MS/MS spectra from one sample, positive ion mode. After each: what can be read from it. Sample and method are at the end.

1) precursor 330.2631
(67.0545,37%) "C5H7+"
(81.0700,34%) "C6H9+"
(83.0856,17%) "C6H11+"
(93.0698,17%) "C7H9+"
(95.0854,20%) "C7H11+"
(97.1011,19%) "C7H13+"
(109.1011,60%) "C8H13+"
(125.0960,24%) "C8H13O+"
(149.1324,17%) "C11H17+ loss of C7H19NO4"
(155.1065,39%) "C9H15O2+ loss of C9H21NO2"
(173.1171,100%) "C9H17O3+ loss of C9H19NO"
(189.1119,22%) "C9H17O4+ loss of C9H19N"
(195.1377,21%)
(277.2157,29%) "C18H29O2+ loss of 2 H2O + NH3"
Call: Likely formula C18H32O4 ([M+NH4]+, ion C18H36NO4+). Estimated probability 0.96. Eluted at 4.4 min.

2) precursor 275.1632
(95.0854,6%) "C7H11+ loss of C10H12O3"
(97.0647,7%)
(105.0698,5%) "C8H9+ loss of C9H14O3"
(107.0490,11%) "C7H7O+ loss of C10H16O2"
(109.0647,5%)
(109.1011,9%) "C8H13+ loss of C9H10O3"
(121.0647,5%) "C8H9O+ loss of C9H14O2"
(133.0646,11%) "C9H9O+ loss of C8H14O2"
(133.1010,5%) "C10H13+ loss of C7H10O3"
(147.0803,39%) "C10H11O+ loss of C7H12O2"
(159.0804,11%) "C11H11O+ loss of C6H12O2"
(173.0960,17%) "C12H13O+ loss of C5H10O2"
(229.1585,30%) "C16H21O+ loss of CH2O2"
(275.1638,100%) "precursor"
Call: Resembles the [M+H-H2O]+ spectrum of 7-hydroxy-1,4a-dimethyl-9-oxo-7-propan-2-yl-2,3,4,4b,5,6,10,10a-octahydrophenanthrene-1-carboxylic acid (CC(C)C1(O)C=C2C(=O)CC3C(C)(C(=O)O)CCCC3(C)C2CC1, m/z 317.2111); the precursor differs by -C3H6. That gives C17H23O3+. The link is tentative. Eluted at 4.6 min.

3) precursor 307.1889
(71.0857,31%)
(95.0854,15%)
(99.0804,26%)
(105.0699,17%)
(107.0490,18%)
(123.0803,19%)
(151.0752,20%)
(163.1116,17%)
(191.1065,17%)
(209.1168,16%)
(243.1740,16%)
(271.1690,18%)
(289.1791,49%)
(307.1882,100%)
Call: Unassigned. Eluted at 4.4 min.

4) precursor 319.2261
(95.0854,11%) "C7H11+"
(107.0854,10%) "C8H11+"
(109.1011,21%) "C8H13+"
(123.1167,15%) "C9H15+ loss of C11H16O3"
(133.1011,10%) "C10H13+ loss of C10H18O3"
(147.1166,13%) "C11H15+ loss of C9H16O3"
(151.1116,28%) "C10H15O+ loss of C10H16O2"
(163.1116,16%) "C11H15O+ loss of C9H16O2"
(199.1479,15%) "C15H19+ loss of C5H12O3"
(255.2104,51%) "C19H27+ loss of CH2O2 + H2O"
(273.2208,100%) "C19H29O+ loss of CH2O2"
(274.2241,11%)
(301.2150,27%)
(319.2262,58%) "precursor"
Call: The ion is C20H31O3+. Estimated probability 1.00. Eluted at 4.5 min.

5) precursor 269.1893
(81.0700,9%) "C6H9+ loss of C13H16O"
(95.0855,11%) "C7H11+ loss of C12H14O"
(107.0855,11%) "C8H11+ loss of C11H14O"
(133.1012,9%) "C10H13+ loss of C9H12O"
(171.1165,8%) "C13H15+ loss of C6H10O"
(183.1167,8%) "C14H15+ loss of C5H10O"
(187.1115,9%) "C13H15O+ loss of C6H10"
(195.1167,15%) "C15H15+ loss of C4H10O"
(197.1324,24%) "C15H17+ loss of C4H8O"
(209.1325,11%) "C16H17+ loss of C3H8O"
(213.1273,13%) "C15H17O+ loss of C4H8"
(227.1432,12%) "C16H19O+ loss of C3H6"
(251.1793,16%) "C19H23+ loss of H2O"
(269.1897,100%) "precursor"
Call: The ion is C19H25O+. Estimated probability 0.99. Eluted at 4.6 min.

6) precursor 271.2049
(81.0700,35%) "C6H9+ loss of C13H18O"
(121.1011,67%) "C9H13+ loss of C10H14O"
(123.1167,72%) "C9H15+ loss of C10H12O"
(145.1011,19%) "C11H13+ loss of C8H14O"
(147.0803,21%) "C10H11O+ loss of C9H16"
(149.0961,29%) "C10H13O+ loss of C9H14"
(165.0698,21%)
(171.1166,21%) "C13H15+ loss of C6H12O"
(183.0803,22%)
(197.1322,24%) "C15H17+ loss of C4H10O"
(199.1479,22%) "C15H19+ loss of C4H8O"
(211.0752,20%)
(253.1949,27%) "C19H25+ loss of H2O"
(271.2053,100%) "precursor"
Call: The ion is C19H27O+. Estimated probability 1.00. Eluted at 4.5 min.

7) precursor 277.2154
(67.0545,22%) "C5H7+"
(79.0544,21%) "C6H7+ loss of C12H22O2"
(81.0700,29%) "C6H9+ loss of C12H20O2"
(93.0699,37%) "C7H9+ loss of C11H20O2"
(95.0854,23%) "C7H11+ loss of C11H18O2"
(107.0855,30%) "C8H11+ loss of C10H18O2"
(109.1012,14%) "C8H13+ loss of C10H16O2"
(119.0853,13%) "C9H11+ loss of C9H18O2"
(121.1011,26%) "C9H13+ loss of C9H16O2"
(133.1010,14%) "C10H13+ loss of C8H16O2"
(135.1167,27%) "C10H15+ loss of C8H14O2"
(149.1324,18%) "C11H17+ loss of C7H12O2"
(259.2051,13%) "C18H27O+ loss of H2O"
(277.2154,100%) "precursor"
Call: The ion is C18H29O2+. Estimated probability 1.00. Eluted at 4.5 min.

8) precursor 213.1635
(67.0545,19%) "C5H7+ loss of C11H14"
(81.0700,18%) "C6H9+ loss of C10H12"
(83.0856,15%) "C6H11+ loss of C10H10"
(91.0541,14%) "C7H7+ loss of C9H14"
(93.0698,16%) "C7H9+ loss of C9H12"
(107.0490,16%)
(107.0852,13%) "C8H11+ loss of C8H10"
(131.0858,17%) "C10H11+ loss of C6H10"
(135.0439,27%)
(143.0853,24%) "C11H11+ loss of C5H10"
(157.1010,48%) "C12H13+ loss of C4H8"
(171.0802,31%)
(171.1165,28%) "C13H15+ loss of C3H6"
(213.1632,100%) "precursor"
Call: The ion is C16H21+. Estimated probability 1.00. Eluted at 4.6 min.

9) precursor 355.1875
(297.1846,5%) "C20H25O2+ loss of H3NaO2"
(337.1769,100%) "C20H26NaO3+ loss of H2O"
(338.1805,11%)
(355.1877,53%) "precursor"
Call: Likely formula C20H28O4 ([M+Na]+, ion C20H28NaO4+). Estimated probability 0.97. Eluted at 4.5 min.
Possible structures for C20H28O4 [M+Na]+ (probability): CC(C)(O)c1ccc2c(c1)C(O)CC1C(C)(C(=O)O)CCCC21C 0.08; Horminone, CC(C)C1=C(O)C2=C(C(=O)C1=O)C1(C)CCCC(C)(C)C1CC2O 0.06; Jatrointelone L from S.guyanensis, CC1CC2C(CCC3(C)OC3C3=C(C1=O)C(O)C(C)C3=O)C2(C)C 0.04; other 0.82

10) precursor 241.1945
(93.0699,8%) "C7H9+ loss of C11H16"
(117.0698,13%) "C9H9+ loss of C9H16"
(121.1010,10%) "C9H13+ loss of C9H12"
(129.0697,11%) "C10H9+ loss of C8H16"
(131.0855,14%) "C10H11+ loss of C8H14"
(133.1010,10%) "C10H13+ loss of C8H12"
(143.0855,18%) "C11H11+ loss of C7H14"
(147.1167,8%) "C11H15+ loss of C7H10"
(157.1011,12%) "C12H13+ loss of C6H12"
(171.1168,23%) "C13H15+ loss of C5H10"
(173.1324,30%) "C13H17+ loss of C5H8"
(185.1324,36%) "C14H17+ loss of C4H8"
(199.1480,31%) "C15H19+ loss of C3H6"
(241.1950,100%) "precursor"
Call: The ion is C18H25+. Estimated probability 0.99. Eluted at 4.4 min.

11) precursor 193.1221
(67.0546,14%) "C5H7+ loss of C7H10O2"
(79.0544,14%) "C6H7+ loss of C6H10O2"
(81.0336,100%) "C5H5O+ loss of C7H12O"
(83.0857,17%) "C6H11+ loss of C6H6O2"
(91.0543,21%) "C7H7+ loss of C5H10O2"
(95.0491,42%) "C6H7O+ loss of C6H10O"
(105.0699,29%) "C8H9+ loss of C4H8O2"
(119.0855,15%) "C9H11+ loss of C3H6O2"
(133.0648,24%) "C9H9O+ loss of C3H8O"
(133.1011,18%) "C10H13+ loss of C2H4O2"
(147.1168,24%) "C11H15+ loss of CH2O2"
(161.0596,23%)
(175.1118,15%) "C12H15O+ loss of H2O"
(193.1222,42%) "precursor"
Call: The ion is C12H17O2+. Estimated probability 1.00. Eluted at 4.7 min.

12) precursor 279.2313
(67.0546,77%) "C5H7+"
(69.0701,18%) "C5H9+"
(79.0543,19%) "C6H7+"
(81.0700,100%) "C6H9+ loss of C12H22O2"
(93.0698,30%) "C7H9+ loss of C11H22O2"
(95.0854,90%) "C7H11+ loss of C11H20O2"
(107.0855,28%) "C8H11+ loss of C10H20O2"
(109.1011,42%) "C8H13+ loss of C10H18O2"
(121.1010,33%) "C9H13+ loss of C9H18O2"
(123.1170,23%) "C9H15+ loss of C9H16O2"
(133.1013,20%) "C10H13+ loss of C8H18O2"
(135.1166,21%) "C10H15+ loss of C8H16O2"
(137.1324,17%) "C10H17+ loss of C8H14O2"
(279.2307,75%) "precursor"
Call: The ion is C18H31O2+. Likely class: Fatty Acyls. Estimated probability 1.00. Eluted at 4.6 min.

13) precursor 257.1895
(131.0855,12%) "C10H11+ loss of C8H14O"
(143.0854,9%) "C11H11+ loss of C7H14O"
(145.1011,19%) "C11H13+ loss of C7H12O"
(157.1013,9%) "C12H13+ loss of C6H12O"
(159.1167,12%) "C12H15+ loss of C6H10O"
(169.1011,10%) "C13H13+ loss of C5H12O"
(171.1167,100%) "C13H15+ loss of C5H10O"
(172.1203,7%)
(183.1167,10%) "C14H15+ loss of C4H10O"
(185.1323,14%) "C14H17+ loss of C4H8O"
(197.1326,8%) "C15H17+ loss of C3H8O"
(211.1481,8%) "C16H19+ loss of C2H6O"
(239.1794,12%) "C18H23+ loss of H2O"
(257.1898,84%) "precursor"
Call: The ion is C18H25O+. Estimated probability 0.99. Eluted at 4.5 min.

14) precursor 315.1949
(93.0698,5%) "C7H9+"
(95.0855,6%) "C7H11+"
(145.1011,18%) "C11H13+ loss of C9H14O3"
(161.0961,5%) "C11H13O+ loss of C9H14O2"
(163.1119,9%) "C11H15O+ loss of C9H12O2"
(187.1118,7%) "C13H15O+ loss of C7H12O2"
(195.1163,7%) "C15H15+ loss of C5H12O3"
(209.1324,6%) "C16H17+ loss of C4H10O3"
(211.1479,7%) "C16H19+ loss of C4H8O3"
(213.1273,7%) "C15H17O+ loss of C5H10O2"
(251.1791,18%) "C19H23+ loss of CH2O2 + H2O"
(269.1895,36%) "C19H25O+ loss of CH2O2"
(297.1842,27%) "C20H25O2+ loss of H2O"
(315.1950,100%) "precursor"
Call: The ion is C20H27O3+. Estimated probability 1.00. Eluted at 4.4 min.

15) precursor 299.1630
(81.0700,9%) "C6H9+"
(95.0855,11%) "C7H11+"
(107.0855,13%) "C8H11+ loss of C11H12O3"
(131.0853,14%) "C10H11+ loss of C9H12O3"
(145.1011,34%) "C11H13+ loss of C8H10O3"
(155.0854,100%) "C12H11+ loss of C7H12O3"
(171.1168,12%) "C13H15+ loss of C6H8O3"
(197.1322,14%) "C15H17+ loss of C4H6O3"
(209.1321,12%) "C16H17+ loss of C3H6O3"
(211.1482,32%) "C16H19+ loss of C3H4O3"
(252.1825,11%)
(253.1586,53%) "C18H21O+ loss of CH2O2"
(253.1945,29%)
(299.1635,81%) "precursor"
Call: The ion is C19H23O3+. Estimated probability 1.00. Eluted at 4.4 min.

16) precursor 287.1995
(95.0856,15%) "C7H11+ loss of C12H16O2"
(107.0855,10%) "C8H11+ loss of C11H16O2"
(119.0854,12%) "C9H11+ loss of C10H16O2"
(131.0856,10%) "C10H11+ loss of C9H16O2"
(145.1010,11%) "C11H13+ loss of C8H14O2"
(159.1171,11%) "C12H15+ loss of C7H12O2"
(171.1169,16%) "C13H15+ loss of C6H12O2"
(173.1329,12%) "C13H17+ loss of C6H10O2"
(185.1326,17%) "C14H17+ loss of C5H10O2"
(199.1481,15%) "C15H19+ loss of C4H8O2"
(227.1431,13%) "C16H19O+ loss of C3H8O"
(241.1951,32%) "C18H25+ loss of CH2O2"
(269.1897,21%) "C19H25O+ loss of H2O"
(287.2002,100%) "precursor"
Call: The ion is C19H27O2+. Estimated probability 1.00. Eluted at 4.7 min.

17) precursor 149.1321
(55.0547,2%) "C4H7+ loss of C7H10"
(67.0545,17%) "C5H7+ loss of C6H10"
(69.0701,7%) "C5H9+ loss of C6H8"
(79.0543,15%) "C6H7+ loss of C5H10"
(81.0699,43%) "C6H9+ loss of C5H8"
(83.0855,3%) "C6H11+ loss of C5H6"
(91.0541,5%) "C7H7+ loss of C4H10"
(93.0698,45%) "C7H9+ loss of C4H8"
(95.0854,6%) "C7H11+ loss of C4H6"
(105.0697,2%) "C8H9+ loss of C3H8"
(107.0854,40%) "C8H11+ loss of C3H6"
(121.0647,3%)
(121.1010,18%) "C9H13+ loss of C2H4"
(149.1324,100%) "precursor"
Call: The ion is C11H17+. Estimated probability 1.00. Eluted at 4.4 min.

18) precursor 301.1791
(81.0699,27%) "C6H9+"
(95.0855,28%) "C7H11+"
(109.1011,55%) "C8H13+ loss of C11H12O3"
(123.1167,31%) "C9H15+ loss of C10H10O3"
(131.0853,33%) "C10H11+ loss of C9H14O3"
(133.1010,94%) "C10H13+ loss of C9H12O3"
(147.1166,25%) "C11H15+ loss of C8H10O3"
(159.1167,27%) "C12H15+ loss of C7H10O3"
(173.1325,54%) "C13H17+ loss of C6H8O3"
(181.0646,27%)
(255.1742,56%) "C18H23O+ loss of CH2O2"
(255.2103,38%)
(283.1689,49%) "C19H23O2+ loss of H2O"
(301.1789,100%) "precursor"
Call: The ion is C19H25O3+. Estimated probability 1.00. Eluted at 4.4 min.

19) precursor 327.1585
(59.0496,27%) "C3H7O+"
(195.1167,9%) "C15H15+ loss of C5H8O4"
(208.0884,6%)
(209.0962,5%) "C15H13O+ loss of C5H10O3"
(223.1117,45%) "C16H15O+ loss of C4H8O3"
(225.1274,8%) "C16H17O+ loss of C4H6O3"
(263.1429,7%) "C19H19O+ loss of CH2O2 + H2O"
(267.1377,6%) "C18H19O2+ loss of C2H4O2"
(281.1531,77%) "C19H21O2+ loss of CH2O2"
(282.1565,8%)
(283.1686,18%) "C19H23O2+ loss of CO2"
(299.1636,100%) "C19H23O3+ loss of CO"
(300.1668,10%)
(327.1584,41%) "precursor"
Call: The ion is C20H23O4+. Estimated probability 1.00. Eluted at 4.8 min.

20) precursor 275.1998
(81.0700,11%) "C6H9+ loss of C12H18O2"
(91.0541,13%) "C7H7+ loss of C11H20O2"
(93.0698,9%) "C7H9+ loss of C11H18O2"
(95.0854,11%) "C7H11+ loss of C11H16O2"
(105.0698,22%) "C8H9+ loss of C10H18O2"
(119.0854,22%) "C9H11+ loss of C9H16O2"
(131.0855,9%) "C10H11+ loss of C8H16O2"
(133.1010,21%) "C10H13+ loss of C8H14O2"
(145.1010,12%) "C11H13+ loss of C7H14O2"
(147.1167,20%) "C11H15+ loss of C7H12O2"
(159.1168,14%) "C12H15+ loss of C6H12O2"
(161.1325,9%) "C12H17+ loss of C6H10O2"
(257.1896,11%) "C18H25O+ loss of H2O"
(275.2001,100%) "precursor"
Call: The ion is C18H27O2+. Estimated probability 1.00. Eluted at 4.5 min.

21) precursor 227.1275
(55.0547,14%) "C4H7+ loss of C8H12O4"
(67.0545,18%) "C5H7+ loss of C7H12O4"
(79.0544,10%) "C6H7+ loss of C6H12O4"
(81.0700,9%) "C6H9+ loss of C6H10O4"
(83.0856,10%) "C6H11+ loss of C6H8O4"
(97.1011,46%) "C7H13+ loss of C5H6O4"
(107.0855,15%) "C8H11+ loss of C4H8O4"
(109.1011,9%) "C8H13+ loss of C4H6O4"
(125.0960,51%) "C8H13O+ loss of C4H6O3"
(135.0803,8%) "C9H11O+ loss of C3H8O3"
(171.1008,8%) "C9H15O3+ loss of C3H4O"
(171.1163,8%)
(189.1119,30%) "C9H17O4+ loss of C3H2"
(227.1269,100%) "precursor"
Call: The ion is C12H19O4+. Possibly formed in the source. Estimated probability 1.00. Eluted at 4.6 min.

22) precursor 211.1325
(79.0544,20%) "C6H7+ loss of C6H12O3"
(81.0336,100%) "C5H5O+ loss of C7H14O2"
(81.0700,26%) "C6H9+ loss of C6H10O3"
(83.0492,35%) "C5H7O+ loss of C7H12O2"
(83.0856,44%) "C6H11+ loss of C6H8O3"
(91.0542,23%) "C7H7+ loss of C5H12O3"
(95.0491,37%) "C6H7O+ loss of C6H12O2"
(105.0699,20%) "C8H9+ loss of C4H10O3"
(119.0855,20%) "C9H11+ loss of C3H8O3"
(147.1167,21%) "C11H15+ loss of CH2O2 + H2O"
(157.1012,25%) "C12H13+ loss of 3 H2O"
(175.1117,24%) "C12H15O+ loss of 2 H2O"
(193.1221,51%) "C12H17O2+ loss of H2O"
(211.1324,21%) "precursor"
Call: The ion is C12H19O3+. Estimated probability 1.00. Eluted at 4.7 min.

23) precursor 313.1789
(145.0646,6%) "C10H9O+ loss of C10H16O2"
(157.1011,8%) "C12H13+ loss of C8H12O3"
(159.0803,89%) "C11H11O+ loss of C9H14O2"
(160.0835,5%)
(185.0958,54%) "C13H13O+ loss of C7H12O2"
(186.0991,4%)
(197.0957,6%) "C14H13O+ loss of C6H12O2"
(211.1115,8%) "C15H15O+ loss of C5H10O2"
(252.1504,5%)
(267.1737,13%) "C19H23O+ loss of CH2O2"
(313.1789,100%) "precursor"
Call: The ion is C20H25O3+. Estimated probability 1.00. Eluted at 4.6 min.

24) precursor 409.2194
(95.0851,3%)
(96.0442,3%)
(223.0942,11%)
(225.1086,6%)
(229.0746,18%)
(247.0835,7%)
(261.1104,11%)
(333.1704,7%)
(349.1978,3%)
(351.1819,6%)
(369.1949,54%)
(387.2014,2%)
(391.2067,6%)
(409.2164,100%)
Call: No annotation. Eluted at 4.4 min.

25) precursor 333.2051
(107.0855,6%) "C8H11+"
(199.1478,10%) "C15H19+ loss of C5H10O4"
(213.1272,8%) "C15H17O+ loss of C5H12O3"
(215.1428,12%) "C15H19O+ loss of C5H10O3"
(227.1429,7%) "C16H19O+ loss of C4H10O3"
(231.1378,11%) "C15H19O2+ loss of C5H10O2"
(241.1949,7%) "C18H25+ loss of C2H4O4"
(251.1790,10%) "C19H23+ loss of CH6O4"
(269.1895,32%) "C19H25O+ loss of CH2O2 + H2O"
(277.1430,11%) "C16H21O4+ loss of C4H8"
(287.1999,37%) "C19H27O2+ loss of CH2O2"
(297.1840,6%) "C20H25O2+ loss of 2 H2O"
(315.1949,54%) "C20H27O3+ loss of H2O"
(333.2049,100%) "precursor"
Call: Likely formula C20H28O4 ([M+H]+, ion C20H29O4+). Estimated probability 0.91. Eluted at 4.4 min.

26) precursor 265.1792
(67.0545,74%) "C5H7+ loss of C11H18O3"
(79.0544,58%) "C6H7+ loss of C10H18O3"
(81.0700,78%) "C6H9+ loss of C10H16O3"
(93.0698,46%) "C7H9+ loss of C9H16O3"
(95.0854,59%) "C7H11+ loss of C9H14O3"
(107.0490,34%) "C7H7O+ loss of C9H18O2"
(107.0855,38%) "C8H11+ loss of C8H14O3"
(109.1011,47%) "C8H13+ loss of C8H12O3"
(121.1011,36%) "C9H13+ loss of C7H12O3"
(125.0595,35%) "C7H9O2+ loss of C9H16O"
(131.0854,33%) "C10H11+ loss of C6H14O3"
(139.0752,55%) "C8H11O2+ loss of C8H14O"
(247.1692,52%) "C16H23O2+ loss of H2O"
(265.1797,100%) "precursor"
Call: The ion is C16H25O3+. Estimated probability 1.00. Eluted at 4.6 min.

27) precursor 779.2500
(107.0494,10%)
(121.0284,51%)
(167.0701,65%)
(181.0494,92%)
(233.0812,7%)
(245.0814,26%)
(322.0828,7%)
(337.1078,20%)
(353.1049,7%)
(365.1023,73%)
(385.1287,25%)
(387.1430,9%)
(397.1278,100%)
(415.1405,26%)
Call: No confident match or formula. Eluted at 4.6 min.

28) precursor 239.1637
(69.0702,82%) "C5H9+ loss of C9H14O3"
(81.0701,40%) "C6H9+ loss of C8H14O3"
(95.0854,66%) "C7H11+ loss of C7H12O3"
(99.0803,35%) "C6H11O+ loss of C8H12O2"
(119.0855,40%) "C9H11+ loss of C5H12O3"
(123.0439,37%) "C7H7O2+ loss of C7H16O"
(137.0959,47%) "C9H13O+ loss of C5H10O2"
(155.0702,71%) "C8H11O3+ loss of C6H12"
(155.1063,51%) "C9H15O2+ loss of C5H8O"
(179.1066,100%) "C11H15O2+ loss of C3H8O"
(179.1429,40%) "C12H19O+ loss of C2H4O2"
(183.1168,36%)
(197.1324,40%)
(221.1534,56%) "C14H21O2+ loss of H2O"
Call: The ion is C14H23O3+. Estimated probability 0.97. Eluted at 4.7 min.

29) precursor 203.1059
(69.0338,9%) "C4H5O+ loss of C9H10O"
(105.0699,7%) "C8H9+ loss of C5H6O2"
(119.0856,9%) "C9H11+ loss of C4H4O2"
(131.0855,11%) "C10H11+ loss of C3H4O2"
(133.1010,7%) "C10H13+ loss of C3H2O2"
(143.0854,20%) "C11H11+ loss of C2H4O2"
(157.1012,45%) "C12H13+ loss of CH2O2"
(159.1168,23%) "C12H15+ loss of CO2"
(160.0882,19%) "C11H12O+•"
(161.0961,30%) "C11H13O+ loss of C2H2O"
(175.0752,9%) "C11H11O2+ loss of C2H4"
(185.0958,13%) "C13H13O+ loss of H2O"
(188.0831,58%) "C12H12O2+•"
(203.1064,100%) "precursor"
Call: The ion is C13H15O2+. Estimated probability 0.96. Eluted at 4.6 min.

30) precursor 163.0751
(79.0543,9%) "C6H7+ loss of C4H4O2"
(91.0542,7%) "C7H7+ loss of C3H4O2"
(93.0699,9%) "C7H9+ loss of C3H2O2"
(103.0541,16%) "C8H7+ loss of C2H4O2"
(105.0334,100%) "C7H5O+ loss of C3H6O"
(107.0490,19%) "C7H7O+ loss of C3H4O"
(107.0854,10%) "C8H11+ loss of C2O2"
(117.0695,6%) "C9H9+ loss of CH2O2"
(121.1010,7%)
(131.0490,40%) "C9H7O+ loss of CH4O"
(135.0803,10%) "C9H11O+ loss of CO"
(135.1168,6%)
(145.1012,8%)
(163.0753,72%) "precursor"
Call: The ion is C10H11O2+. Estimated probability 1.00. Eluted at 4.4 min.

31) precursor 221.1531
(57.0340,39%) "C3H5O+ loss of C11H16O"
(81.0700,30%) "C6H9+ loss of C8H12O2"
(93.0699,42%) "C7H9+ loss of C7H12O2"
(105.0698,49%) "C8H9+ loss of C6H12O2"
(107.0853,32%) "C8H11+ loss of C6H10O2"
(119.0854,50%) "C9H11+ loss of C5H10O2"
(131.0854,40%) "C10H11+ loss of C4H10O2"
(147.1168,36%) "C11H15+ loss of C3H6O2"
(149.0960,59%) "C10H13O+ loss of C4H8O"
(161.1325,82%) "C12H17+ loss of C2H4O2"
(175.1475,35%) "C13H19+ loss of CH2O2"
(185.1325,40%) "C14H17+ loss of 2 H2O"
(203.1432,57%) "C14H19O+ loss of H2O"
(221.1527,100%) "precursor"
Call: The ion is C14H21O2+. Estimated probability 1.00. Eluted at 4.6 min.

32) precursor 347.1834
(201.0908,29%) "C13H13O2+ loss of C7H14O3"
(213.0907,4%) "C14H13O2+ loss of C6H14O3"
(227.1066,4%) "C15H15O2+ loss of C5H12O3"
(241.1584,3%) "C17H21O+ loss of C3H6O4"
(283.1688,5%) "C19H23O2+ loss of CH2O2 + H2O"
(329.1744,74%) "C20H25O4+ loss of H2O"
(329.2069,3%)
(330.1775,7%)
(347.1831,100%) "precursor"
Call: Likely formula C20H26O5 ([M+H]+, ion C20H27O5+). Estimated probability 0.98. Eluted at 4.5 min.

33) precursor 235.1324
(79.0543,37%) "C6H7+ loss of C8H12O3"
(93.0698,58%) "C7H9+ loss of C7H10O3"
(97.0648,83%) "C6H9O+ loss of C8H10O2"
(105.0698,65%) "C8H9+ loss of C6H10O3"
(119.0855,42%) "C9H11+ loss of C5H8O3"
(121.0647,38%) "C8H9O+ loss of C6H10O2"
(123.0803,56%) "C8H11O+ loss of C6H8O2"
(133.0647,78%) "C9H9O+ loss of C5H10O2"
(171.1167,93%) "C13H15+ loss of CH2O2 + H2O"
(189.1272,56%) "C13H17O+ loss of CH2O2"
(199.1116,61%) "C14H15O+ loss of 2 H2O"
(207.1379,80%) "C13H19O2+ loss of CO"
(217.1224,63%) "C14H17O2+ loss of H2O"
(235.1325,100%) "precursor"
Call: The ion is C14H19O3+. Estimated probability 1.00. Eluted at 4.5 min.

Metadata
Instrument: Q Exactive
Preparation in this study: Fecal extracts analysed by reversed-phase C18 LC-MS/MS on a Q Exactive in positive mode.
Run type: medium control
Data set: ONR Primary - Rat - fecal
